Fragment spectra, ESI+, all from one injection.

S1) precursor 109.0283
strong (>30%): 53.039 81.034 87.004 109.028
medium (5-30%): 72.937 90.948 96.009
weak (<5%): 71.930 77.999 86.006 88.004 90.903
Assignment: The ion is C6H5O2+. RT = 5 s.
Ranked candidates: 5-Hydroxymethyl-2-furancarboxaldehyde, O=Cc1ccc(CO)o1 as [M+H-H2O]+ 0.09; pyrylium-3-carbaldehyde, O=Cc1ccc[o+]c1 as [M]+ 0.04; 1,4-benzoquinone, O=C1C=CC(=O)C=C1 as [M+H]+ 0.04; 4-oxohexa-2,5-dienoic acid, C=CC(=O)C=CC(=O)O as [M+H-H2O]+ 0.04; something else 0.79

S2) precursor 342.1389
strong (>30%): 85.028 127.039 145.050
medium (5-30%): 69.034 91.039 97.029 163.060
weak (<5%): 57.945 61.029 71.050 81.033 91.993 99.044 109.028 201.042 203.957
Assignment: C12H24NO10+; most likely C12H20O10 as [M+NH4]+. No structure assigned. RT = 12 s.
Ranked candidates for C12H20O10 [M+NH4]+: bis-fructose 2',1:2,1'-dianhydride, OCC1OC2(COC3(CO2)OC(CO)C(O)C3O)C(O)C1O 0.11; OCC1OC(O)C(O)C(O)C1OC1OC2COC(C2O)C1O 0.10; OCC1OC2OCC3(OCC(O)C(O)C3O)OC2C(O)C1O 0.10; OCC1OC2OC3C(OC(CO)C(O)C3O)OC2C(O)C1O 0.10; OCC1OC2OCC3(OC(CO)C(O)C3O)OC2C(O)C1O 0.09; something else 0.50

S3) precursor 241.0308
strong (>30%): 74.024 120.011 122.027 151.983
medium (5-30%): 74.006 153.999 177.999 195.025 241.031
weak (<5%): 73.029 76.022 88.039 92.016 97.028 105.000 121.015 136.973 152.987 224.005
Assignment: C6H12N2O4S2, seen as [M+H]+. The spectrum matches Cystine, NC(CSSCC(N)C(=O)O)C(=O)O (MSI level 2). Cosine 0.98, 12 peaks. RT = 17 s

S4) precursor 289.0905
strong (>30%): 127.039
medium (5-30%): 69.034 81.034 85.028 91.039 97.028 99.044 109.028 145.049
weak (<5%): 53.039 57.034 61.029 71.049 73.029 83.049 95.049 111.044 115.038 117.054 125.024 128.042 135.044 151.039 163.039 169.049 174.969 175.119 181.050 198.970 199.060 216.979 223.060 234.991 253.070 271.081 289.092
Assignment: The ion is C12H17O8+. RT = 17 s

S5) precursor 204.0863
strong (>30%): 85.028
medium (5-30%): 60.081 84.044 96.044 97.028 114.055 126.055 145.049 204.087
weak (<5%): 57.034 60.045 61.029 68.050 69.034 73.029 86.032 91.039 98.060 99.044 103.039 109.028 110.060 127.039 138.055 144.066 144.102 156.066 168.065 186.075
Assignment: The ion is C8H14NO5+. RT = 19 s

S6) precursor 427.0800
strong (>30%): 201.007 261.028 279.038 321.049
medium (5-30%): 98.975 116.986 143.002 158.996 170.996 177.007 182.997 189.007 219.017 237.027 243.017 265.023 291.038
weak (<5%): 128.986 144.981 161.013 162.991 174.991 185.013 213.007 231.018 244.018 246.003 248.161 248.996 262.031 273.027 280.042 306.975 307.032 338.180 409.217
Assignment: Not annotated. RT = 22 s

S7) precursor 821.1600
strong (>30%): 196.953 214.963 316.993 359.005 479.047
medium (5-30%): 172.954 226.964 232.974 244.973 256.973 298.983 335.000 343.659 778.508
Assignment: Not annotated. RT = 24 s

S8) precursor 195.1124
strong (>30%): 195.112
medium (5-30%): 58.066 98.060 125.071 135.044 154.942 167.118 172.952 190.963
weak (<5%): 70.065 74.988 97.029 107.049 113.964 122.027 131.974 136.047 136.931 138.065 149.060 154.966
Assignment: The ion is C10H15N2O2+. Likely class: Carboxylic acids and derivatives. RT = 24 s.
Ranked candidates for C10H14N2O2 [M+H]+: O=C1C2CCCN2C(=O)C2CCCN12 0.52; C=CCC1NC(=O)C2CCCN2C1=O 0.15; O=C1NC(C2CC2)C(=O)N2CCCC12 0.03; something else 0.30

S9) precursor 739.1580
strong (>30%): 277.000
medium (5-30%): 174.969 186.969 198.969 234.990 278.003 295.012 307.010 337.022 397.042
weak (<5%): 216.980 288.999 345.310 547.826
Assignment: No annotation. RT = 25 s

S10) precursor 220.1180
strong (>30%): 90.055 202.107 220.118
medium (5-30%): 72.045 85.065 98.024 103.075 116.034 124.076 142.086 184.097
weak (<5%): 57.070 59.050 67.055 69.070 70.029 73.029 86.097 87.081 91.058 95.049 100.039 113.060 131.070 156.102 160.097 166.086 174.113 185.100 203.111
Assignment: Putatively pantothenic acid (C9H17NO5, [M+H]+): CC(C)(CO)C(O)C(=O)NCCC(=O)O. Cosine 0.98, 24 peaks. RT = 33 s

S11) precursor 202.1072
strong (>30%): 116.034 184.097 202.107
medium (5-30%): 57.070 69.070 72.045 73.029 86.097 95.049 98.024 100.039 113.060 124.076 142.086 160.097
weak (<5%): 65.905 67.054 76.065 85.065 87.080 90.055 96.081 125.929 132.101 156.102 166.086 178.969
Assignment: The ion is C9H16NO4+. Likely class: Organooxygen compounds. RT = 33 s

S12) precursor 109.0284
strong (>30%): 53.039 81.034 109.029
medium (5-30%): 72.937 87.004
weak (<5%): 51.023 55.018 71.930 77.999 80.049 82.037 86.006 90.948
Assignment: The ion is C6H5O2+. RT = 35 s.
Ranked candidates: 1,4-benzoquinone, O=C1C=CC(=O)C=C1 as [M+H]+ 0.27; 5-Hydroxymethyl-2-furancarboxaldehyde, O=Cc1ccc(CO)o1 as [M+H-H2O]+ 0.10; 1,2-Benzoquinone, O=C1C=CC=CC1=O as [M+H]+ 0.06; something else 0.57

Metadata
MS platform: Q Exactive
Preparation in this study: Fecal extracts analysed by reversed-phase C18 LC-MS/MS on a Q Exactive in positive mode.
Run type: medium control
Study: ONR Primary - Rat - fecal
